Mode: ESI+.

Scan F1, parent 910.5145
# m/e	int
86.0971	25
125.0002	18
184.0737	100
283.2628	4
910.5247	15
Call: No confident match or formula. RT 10.8 min.

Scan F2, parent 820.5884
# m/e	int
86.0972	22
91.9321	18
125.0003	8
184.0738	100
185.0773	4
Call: Ion formula C47H83NO8P+; adduct and structure open. RT 10.9 min.
Peak assignments: m/z 86.0972 C5H12N+; m/z 125.0003 C2H6O4P+; m/z 184.0738 C5H15NO4P+

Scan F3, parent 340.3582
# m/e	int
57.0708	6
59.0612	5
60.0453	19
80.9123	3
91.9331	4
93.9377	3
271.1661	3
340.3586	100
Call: Ion C22H46NO+, likely [M+H]+ of C22H45NO; structure open. RT 10.9 min.
Peak assignments: m/z 57.0708 C4H9+; m/z 60.0453 C2H6NO+; m/z 340.3586 precursor
Candidates for C22H45NO [M+H]+, with the chance of each: 47% N-icosylacetamide, CCCCCCCCCCCCCCCCCCCCNC(C)=O; 12% Docosanamide, CCCCCCCCCCCCCCCCCCCCCC(N)=O; 41% none of these

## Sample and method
Species: Homo sapiens
Instrument: Q-Exactive
Preparation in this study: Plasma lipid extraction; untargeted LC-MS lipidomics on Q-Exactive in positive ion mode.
Clinical group: normal control
Method: positive mode LC-MS, Q-Exactive
Material: plasma
Project: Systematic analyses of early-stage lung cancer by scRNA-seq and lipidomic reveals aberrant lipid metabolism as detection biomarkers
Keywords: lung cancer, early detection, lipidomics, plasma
